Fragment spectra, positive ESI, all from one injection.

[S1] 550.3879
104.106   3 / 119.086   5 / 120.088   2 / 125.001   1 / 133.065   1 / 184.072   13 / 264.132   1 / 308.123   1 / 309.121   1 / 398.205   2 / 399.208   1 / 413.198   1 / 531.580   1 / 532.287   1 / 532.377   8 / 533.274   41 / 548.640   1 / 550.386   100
Lipid: LPC 20:1 (C28H56NO7P, [M+H]+). The chain is known only by its carbons and double bonds. Elutes at 157 s.
Fragment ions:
  550.386: C28H57NO7P+ precursor
  532.377: C28H55NO6P+
  184.072: C5H15NO4P+
  119.086: C9H11+
  104.106: C5H14NO+

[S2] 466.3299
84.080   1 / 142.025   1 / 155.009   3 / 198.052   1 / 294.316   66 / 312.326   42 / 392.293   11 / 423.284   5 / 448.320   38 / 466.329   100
Likely formula C23H48NO6P ([M+H]+, ion C23H49NO6P+). Likely class: Glycerophospholipids. Elutes at 175 s.
Fragment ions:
  466.329: C23H49NO6P+ precursor
  448.320: C23H47NO5P+
  423.284: C21H44O6P+
  392.293: C20H43NO4P+
  312.326: C20H42NO+
  294.316: C20H40N+
  155.009: C3H8O5P+

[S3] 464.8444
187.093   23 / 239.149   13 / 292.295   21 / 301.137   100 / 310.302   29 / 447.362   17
No annotation. Elutes at 177 s.

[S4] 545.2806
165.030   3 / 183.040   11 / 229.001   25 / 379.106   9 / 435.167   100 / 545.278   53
No annotation. Elutes at 185 s.

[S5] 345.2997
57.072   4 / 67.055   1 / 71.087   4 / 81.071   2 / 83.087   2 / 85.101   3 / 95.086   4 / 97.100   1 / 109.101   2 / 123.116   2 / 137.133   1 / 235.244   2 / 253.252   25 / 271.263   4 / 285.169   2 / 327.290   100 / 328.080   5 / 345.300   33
Ion formula C20H41O4+; adduct and structure open. Likely class: Glycerolipids. Elutes at 190 s.
Fragment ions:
  345.300: C20H41O4+ precursor
  327.290: C20H39O3+
  271.263: C17H35O2+
  253.252: C17H33O+
  95.086: C7H11+

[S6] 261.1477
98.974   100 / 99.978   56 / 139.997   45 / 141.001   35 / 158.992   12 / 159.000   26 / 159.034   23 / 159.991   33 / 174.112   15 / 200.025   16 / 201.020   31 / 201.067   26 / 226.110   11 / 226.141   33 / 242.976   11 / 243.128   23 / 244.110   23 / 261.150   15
Unknown. Elutes at 209 s.

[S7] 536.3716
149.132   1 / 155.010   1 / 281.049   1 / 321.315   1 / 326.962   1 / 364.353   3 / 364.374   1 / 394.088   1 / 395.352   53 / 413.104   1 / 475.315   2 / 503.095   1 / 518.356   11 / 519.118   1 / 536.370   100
Level 3: LPE 22:1 | C27H54NO7P | [M+H]+. The chain is known only by its carbons and double bonds. Elutes at 212 s.
Fragment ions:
  536.370: C27H55NO7P+ precursor
  518.356: C27H53NO6P+
  395.352: C25H47O3+

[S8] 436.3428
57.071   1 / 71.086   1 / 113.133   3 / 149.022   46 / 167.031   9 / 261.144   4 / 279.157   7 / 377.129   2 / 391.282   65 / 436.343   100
Likely formula C26H42O4 ([M+NH4]+, ion C26H46NO4+). Likely class: Benzene and substituted derivatives. Elutes at 233 s.
Fragment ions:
  436.343: C26H46NO4+ precursor
  391.282: C24H39O4+
  279.157: C16H23O4+
  149.022: C8H5O3+
  113.133: C8H17+

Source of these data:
Source: Mus musculus
This injection: treatment: control diet; material: sciatic nerve; time: 24 weeks of age; strain: C57BL/6
Title: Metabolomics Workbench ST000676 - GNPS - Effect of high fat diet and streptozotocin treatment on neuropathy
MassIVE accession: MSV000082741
